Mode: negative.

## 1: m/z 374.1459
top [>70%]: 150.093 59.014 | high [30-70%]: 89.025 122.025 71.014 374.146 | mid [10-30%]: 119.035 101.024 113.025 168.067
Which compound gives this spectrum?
Likely formula C16H25NO9 ([M-H]-, ion C16H24NO9-). (p = 0.84). Energy setting: 27.5.
Structure candidates for C16H25NO9 [M-H]-, most likely first: 10% Simmondsin, COC1CC(OC2OC(CO)C(O)C(O)C2O)C(=CC#N)C(O)C1OC; 90% none of these
Peak formulas, by exact mass: 59.014 = C2H3O2-; 71.014 = C3H3O2-; 89.025 = C3H5O3-; 101.024 = C4H5O3-; 113.025 = C5H5O3-; 119.035 = C4H7O4-; 122.025 = C6H4NO2-; 150.093 = C9H12NO-; 168.067 = C8H10NO3-; 374.146 = C16H24NO9- (precursor)

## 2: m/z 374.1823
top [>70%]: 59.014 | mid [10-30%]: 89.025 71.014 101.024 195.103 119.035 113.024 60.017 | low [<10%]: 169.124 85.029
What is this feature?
The ion is C17H28NO8-. (p = 0.99). Energy setting: 27.5.
Peak formulas, by exact mass: 59.014 = C2H3O2-; 71.014 = C3H3O2-; 85.029 = C4H5O2-; 89.025 = C3H5O3-; 101.024 = C4H5O3-; 113.024 = C5H5O3-; 119.035 = C4H7O4-; 169.124 = C10H17O2-; 195.103 = C11H15O3- loss of C6H13NO5

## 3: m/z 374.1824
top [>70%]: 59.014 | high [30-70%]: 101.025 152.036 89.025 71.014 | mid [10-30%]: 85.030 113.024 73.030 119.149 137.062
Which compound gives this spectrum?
Ion formula probably C17H28NO8-. (p = 0.81). Energy setting: 27.5.
Peak formulas, by exact mass: 59.014 = C2H3O2-; 71.014 = C3H3O2-; 73.030 = C3H5O2-; 85.030 = C4H5O2-; 89.025 = C3H5O3-; 101.025 = C4H5O3-; 113.024 = C5H5O3-; 137.062 = C8H9O2-; 152.036 = C7H6NO3-

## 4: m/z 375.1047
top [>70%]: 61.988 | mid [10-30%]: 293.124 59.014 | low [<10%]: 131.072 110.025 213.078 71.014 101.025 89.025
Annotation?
Formula only (level 4): ion C14H19N2O10-; adduct uncertain. Energy setting: 27.5.
Peak formulas, by exact mass: 59.014 = C2H3O2-; 71.014 = C3H3O2-; 89.025 = C3H5O3-; 101.025 = C4H5O3-; 110.025 = C5H4NO2-; 131.072 = C6H11O3-; 213.078 = C10H13O5- loss of C4H6N2O5

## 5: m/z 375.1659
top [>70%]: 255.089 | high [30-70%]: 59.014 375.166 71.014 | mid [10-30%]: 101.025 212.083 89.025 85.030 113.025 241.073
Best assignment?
Likely formula C17H28O9 ([M-H]-, ion C17H27O9-). (p = 0.94). Energy setting: 27.5.
Peak formulas, by exact mass: 59.014 = C2H3O2-; 71.014 = C3H3O2-; 85.030 = C4H5O2-; 89.025 = C3H5O3-; 101.025 = C4H5O3-; 113.025 = C5H5O3-; 241.073 = C11H13O6- loss of C6H14O3; 255.089 = C12H15O6- loss of C5H12O3; 375.166 = C17H27O9- (precursor)

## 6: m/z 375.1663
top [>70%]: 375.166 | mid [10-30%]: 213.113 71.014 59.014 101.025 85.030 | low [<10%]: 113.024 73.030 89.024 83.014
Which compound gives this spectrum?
The ion is C17H27O9-. (p = 1.00). Energy setting: 27.5.
Peak formulas, by exact mass: 59.014 = C2H3O2-; 71.014 = C3H3O2-; 73.030 = C3H5O2-; 83.014 = C4H3O2-; 85.030 = C4H5O2-; 89.024 = C3H5O3-; 101.025 = C4H5O3-; 113.024 = C5H5O3-; 213.113 = C11H17O4- loss of C6H10O5; 375.166 = C17H27O9- (precursor)

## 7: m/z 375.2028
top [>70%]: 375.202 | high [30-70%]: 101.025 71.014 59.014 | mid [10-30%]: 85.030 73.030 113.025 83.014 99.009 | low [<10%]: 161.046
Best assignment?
Likely formula C18H32O8 ([M-H]-, ion C18H31O8-). (p = 0.94). Energy setting: 27.5.
Structure candidates for C18H32O8 [M-H]-, most likely first: 25% O=C(O)CCCCCCCC=CCCOC1OC(CO)C(O)C(O)C1O; 75% none of these
Peak formulas, by exact mass: 59.014 = C2H3O2-; 71.014 = C3H3O2-; 73.030 = C3H5O2-; 83.014 = C4H3O2-; 85.030 = C4H5O2-; 99.009 = C4H3O3-; 101.025 = C4H5O3-; 113.025 = C5H5O3-; 161.046 = C6H9O5-; 375.202 = C18H31O8- (precursor)

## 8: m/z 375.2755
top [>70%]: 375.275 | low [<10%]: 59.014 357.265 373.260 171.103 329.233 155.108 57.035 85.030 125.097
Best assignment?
Likely formula C20H40O6 ([M-H]-, ion C20H39O6-). Class: Fatty Acyls. (p = 0.96). Energy setting: 27.5.
Structure candidates for C20H40O6 [M-H]-, most likely first: 34% 9,10,12,13-tetrahydroxyicosanoic acid, CCCCCCCC(O)C(O)CC(O)C(O)CCCCCCCC(=O)O; 66% none of these
Peak formulas, by exact mass: 57.035 = C3H5O-; 59.014 = C2H3O2-; 85.030 = C4H5O2-; 125.097 = C8H13O-; 155.108 = C9H15O2-; 171.103 = C9H15O3-; 329.233 = C18H33O5- loss of C2H6O; 357.265 = C20H37O5- loss of H2O; 375.275 = C20H39O6- (precursor)

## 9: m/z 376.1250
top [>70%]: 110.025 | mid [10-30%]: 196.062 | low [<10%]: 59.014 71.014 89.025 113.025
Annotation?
The ion is C15H22NO10-. (p = 0.97). Energy setting: 27.5.
Peak formulas, by exact mass: 59.014 = C2H3O2-; 71.014 = C3H3O2-; 89.025 = C3H5O3-; 110.025 = C5H4NO2-; 113.025 = C5H5O3-; 196.062 = C9H10NO4- loss of C6H12O6

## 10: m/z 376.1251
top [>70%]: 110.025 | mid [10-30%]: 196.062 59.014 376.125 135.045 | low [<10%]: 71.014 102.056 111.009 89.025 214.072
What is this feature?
Likely formula C15H23NO10 ([M-H]-, ion C15H22NO10-). (p = 0.88). Energy setting: 27.5.
Peak formulas, by exact mass: 59.014 = C2H3O2-; 71.014 = C3H3O2-; 89.025 = C3H5O3-; 102.056 = C4H8NO2-; 110.025 = C5H4NO2-; 111.009 = C5H3O3-; 135.045 = C8H7O2-; 196.062 = C9H10NO4- loss of C6H12O6; 214.072 = C9H12NO5- loss of C6H10O5; 376.125 = C15H22NO10- (precursor)

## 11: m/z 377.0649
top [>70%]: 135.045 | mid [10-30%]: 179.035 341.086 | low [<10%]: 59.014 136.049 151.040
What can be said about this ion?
Likely formula C15H18O9 ([M+Cl]-, ion C15H18ClO9-). (p = 0.96). Energy setting: 27.5.
Peak formulas, by exact mass: 59.014 = C2H3O2-; 135.045 = C8H7O2-; 151.040 = C8H7O3-; 179.035 = C9H7O4- loss of C6H11ClO5

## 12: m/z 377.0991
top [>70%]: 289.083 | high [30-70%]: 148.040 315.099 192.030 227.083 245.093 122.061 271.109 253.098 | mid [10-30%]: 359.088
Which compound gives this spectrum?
The ion is C17H17N2O8-. (p = 0.98). Energy setting: 27.5.
Peak formulas, by exact mass: 122.061 = C7H8NO-; 148.040 = C8H6NO2-; 192.030 = C9H6NO4- loss of C8H11NO4; 227.083 = C13H11N2O2- loss of C4H6O6; 245.093 = C13H13N2O3- loss of C4H4O5; 253.098 = C15H13N2O2- loss of C2H4O6; 271.109 = C15H15N2O3- loss of C2H2O5; 289.083 = C14H13N2O5- loss of C3H4O3; 315.099 = C16H15N2O5- loss of CH2O3

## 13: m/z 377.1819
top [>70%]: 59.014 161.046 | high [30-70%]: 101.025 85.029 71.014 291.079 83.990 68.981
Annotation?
The ion is C17H29O9-. (p = 0.95). Energy setting: 27.5.
Peak formulas, by exact mass: 59.014 = C2H3O2-; 71.014 = C3H3O2-; 85.029 = C4H5O2-; 101.025 = C4H5O3-; 161.046 = C6H9O5-

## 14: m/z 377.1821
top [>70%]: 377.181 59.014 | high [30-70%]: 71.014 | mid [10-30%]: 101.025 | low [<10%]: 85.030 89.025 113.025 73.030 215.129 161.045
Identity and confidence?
The ion is C17H29O9-. (p = 1.00). Energy setting: 27.5.
Peak formulas, by exact mass: 59.014 = C2H3O2-; 71.014 = C3H3O2-; 73.030 = C3H5O2-; 85.030 = C4H5O2-; 89.025 = C3H5O3-; 101.025 = C4H5O3-; 113.025 = C5H5O3-; 161.045 = C6H9O5-; 215.129 = C11H19O4- loss of C6H10O5; 377.181 = C17H29O9- (precursor)

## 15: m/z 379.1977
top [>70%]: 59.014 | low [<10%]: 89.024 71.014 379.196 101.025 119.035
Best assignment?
The ion is C17H31O9-. (p = 1.00). Energy setting: 27.5.
Peak formulas, by exact mass: 59.014 = C2H3O2-; 71.014 = C3H3O2-; 89.024 = C3H5O3-; 101.025 = C4H5O3-; 119.035 = C4H7O4-; 379.196 = C17H31O9- (precursor)

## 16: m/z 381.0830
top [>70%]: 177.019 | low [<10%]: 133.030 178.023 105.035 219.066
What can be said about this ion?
Likely formula C17H18O10 ([M-H]-, ion C17H17O10-). Class: Coumarins and derivatives. (p = 0.98). Energy setting: 27.5.
Structure candidates for C17H18O10 [M-H]-, most likely first: 9% CC(=O)OCC1OC(Oc2cc3oc(=O)ccc3cc2O)C(O)C(O)C1O (in silico); 4% CC(=O)OCC1OC(Oc2c(O)ccc3ccc(=O)oc23)C(O)C(O)C1O; 87% none of these
Peak formulas, by exact mass: 105.035 = C7H5O-; 133.030 = C8H5O2-; 177.019 = C9H5O4-; 219.066 = C12H11O4- loss of C5H6O6

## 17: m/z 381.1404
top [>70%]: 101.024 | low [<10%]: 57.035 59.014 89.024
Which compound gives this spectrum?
The ion is C15H25O11-. (p = 0.99). Energy setting: 27.5.
Peak formulas, by exact mass: 57.035 = C3H5O-; 59.014 = C2H3O2-; 89.024 = C3H5O3-; 101.024 = C4H5O3-

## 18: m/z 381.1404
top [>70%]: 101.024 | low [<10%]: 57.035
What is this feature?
The ion is C15H25O11-. (p = 0.99). Energy setting: 27.5.
Peak formulas, by exact mass: 57.035 = C3H5O-; 101.024 = C4H5O3-

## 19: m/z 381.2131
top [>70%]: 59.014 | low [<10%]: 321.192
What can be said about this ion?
Ion formula probably C17H33O9-. (p = 0.77). Energy setting: 27.5.
Peak formulas, by exact mass: 59.014 = C2H3O2-; 321.192 = C15H29O7- loss of C2H4O2

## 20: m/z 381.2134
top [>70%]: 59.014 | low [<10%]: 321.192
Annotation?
Ion formula probably C17H33O9-. (p = 0.77). Energy setting: 27.5.
Peak formulas, by exact mass: 59.014 = C2H3O2-; 321.192 = C15H29O7- loss of C2H4O2

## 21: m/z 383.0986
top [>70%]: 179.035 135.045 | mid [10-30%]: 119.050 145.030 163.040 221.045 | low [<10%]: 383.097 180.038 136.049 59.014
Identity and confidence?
Likely formula C17H20O10 ([M-H]-, ion C17H19O10-). (p = 0.99). Energy setting: 27.5.
Peak formulas, by exact mass: 59.014 = C2H3O2-; 119.050 = C8H7O-; 135.045 = C8H7O2-; 145.030 = C9H5O2-; 163.040 = C9H7O3-; 179.035 = C9H7O4-; 221.045 = C11H9O5- loss of C6H10O5; 383.097 = C17H19O10- (precursor)

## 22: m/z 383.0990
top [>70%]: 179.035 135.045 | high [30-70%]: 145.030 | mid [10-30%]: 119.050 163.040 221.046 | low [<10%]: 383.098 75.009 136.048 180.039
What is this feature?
Likely formula C17H20O10 ([M-H]-, ion C17H19O10-). (p = 0.99). Energy setting: 27.5.
Peak formulas, by exact mass: 75.009 = C2H3O3-; 119.050 = C8H7O-; 135.045 = C8H7O2-; 145.030 = C9H5O2-; 163.040 = C9H7O3-; 179.035 = C9H7O4-; 221.046 = C11H9O5- loss of C6H10O5; 383.098 = C17H19O10- (precursor)

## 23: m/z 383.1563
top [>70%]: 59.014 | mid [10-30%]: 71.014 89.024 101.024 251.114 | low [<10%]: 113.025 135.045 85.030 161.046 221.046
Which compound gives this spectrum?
The ion is C15H27O11-. (p = 1.00). Energy setting: 27.5.
Peak formulas, by exact mass: 59.014 = C2H3O2-; 71.014 = C3H3O2-; 85.030 = C4H5O2-; 89.024 = C3H5O3-; 101.024 = C4H5O3-; 113.025 = C5H5O3-; 135.045 = C8H7O2-; 161.046 = C6H9O5-; 251.114 = C10H19O7- loss of C5H8O4

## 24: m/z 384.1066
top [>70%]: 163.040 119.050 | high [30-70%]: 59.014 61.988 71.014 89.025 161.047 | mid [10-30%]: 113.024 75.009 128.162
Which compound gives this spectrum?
Formula only (level 4): ion C13H23NO10P-; adduct uncertain. Energy setting: 27.5.
Peak formulas, by exact mass: 59.014 = C2H3O2-; 71.014 = C3H3O2-; 75.009 = C2H3O3-; 89.025 = C3H5O3-; 113.024 = C5H5O3-; 119.050 = C8H7O-; 161.047 = C6H9O5-; 163.040 = C9H7O3-

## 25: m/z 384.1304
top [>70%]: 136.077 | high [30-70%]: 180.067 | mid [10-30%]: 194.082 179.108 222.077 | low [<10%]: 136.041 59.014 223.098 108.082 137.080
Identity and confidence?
Likely formula C17H23NO9 ([M-H]-, ion C17H22NO9-). (p = 0.95). Energy setting: 27.5.
Peak formulas, by exact mass: 59.014 = C2H3O2-; 108.082 = C7H10N-; 136.041 = C7H6NO2-; 136.077 = C8H10NO-; 179.108 = C11H15O2-; 180.067 = C9H10NO3-; 194.082 = C10H12NO3- loss of C7H10O6; 222.077 = C11H12NO4- loss of C6H10O5; 223.098 = C12H15O4- loss of C5H7NO5

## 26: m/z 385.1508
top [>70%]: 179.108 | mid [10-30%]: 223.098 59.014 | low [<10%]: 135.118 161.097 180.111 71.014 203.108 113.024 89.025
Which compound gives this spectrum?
Likely formula C18H26O9 ([M-H]-, ion C18H25O9-). (p = 0.97). Energy setting: 27.5.
Peak formulas, by exact mass: 59.014 = C2H3O2-; 71.014 = C3H3O2-; 89.025 = C3H5O3-; 113.024 = C5H5O3-; 135.118 = C10H15-; 161.097 = C11H13O-; 179.108 = C11H15O2-; 203.108 = C13H15O2- loss of C5H10O7; 223.098 = C12H15O4- loss of C6H10O5

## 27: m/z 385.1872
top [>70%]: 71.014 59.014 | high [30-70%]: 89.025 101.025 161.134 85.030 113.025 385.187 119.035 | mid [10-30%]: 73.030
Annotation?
Likely formula C19H30O8 ([M-H]-, ion C19H29O8-). (p = 0.98). Energy setting: 27.5.
Peak formulas, by exact mass: 59.014 = C2H3O2-; 71.014 = C3H3O2-; 73.030 = C3H5O2-; 85.030 = C4H5O2-; 89.025 = C3H5O3-; 101.025 = C4H5O3-; 113.025 = C5H5O3-; 119.035 = C4H7O4-; 161.134 = C12H17-; 385.187 = C19H29O8- (precursor)

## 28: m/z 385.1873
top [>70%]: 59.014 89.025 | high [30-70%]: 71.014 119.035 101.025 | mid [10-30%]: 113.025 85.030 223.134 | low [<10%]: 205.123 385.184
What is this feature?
Likely formula C19H30O8 ([M-H]-, ion C19H29O8-). (p = 0.99). Energy setting: 27.5.
Peak formulas, by exact mass: 59.014 = C2H3O2-; 71.014 = C3H3O2-; 85.030 = C4H5O2-; 89.025 = C3H5O3-; 101.025 = C4H5O3-; 113.025 = C5H5O3-; 119.035 = C4H7O4-; 223.134 = C13H19O3- loss of C6H10O5; 385.184 = C19H29O8- (precursor)

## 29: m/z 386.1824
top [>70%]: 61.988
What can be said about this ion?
The ion is C18H28NO8-. (p = 0.94). Energy setting: 27.5.

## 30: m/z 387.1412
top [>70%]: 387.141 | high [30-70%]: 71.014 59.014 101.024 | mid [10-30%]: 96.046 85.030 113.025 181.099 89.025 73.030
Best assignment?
Likely formula C16H24N2O9 ([M-H]-, ion C16H23N2O9-). (p = 0.89). Energy setting: 27.5.
Peak formulas, by exact mass: 59.014 = C2H3O2-; 71.014 = C3H3O2-; 73.030 = C3H5O2-; 85.030 = C4H5O2-; 89.025 = C3H5O3-; 96.046 = C5H6NO-; 101.024 = C4H5O3-; 113.025 = C5H5O3-; 181.099 = C9H13N2O2-; 387.141 = C16H23N2O9- (precursor)

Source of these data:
Study organism: Lygodium japonicum
Instrument: Q Exactive
Dataset: Reference metabolome of Lygodium japonicum, several tissues, redundant spectra removed
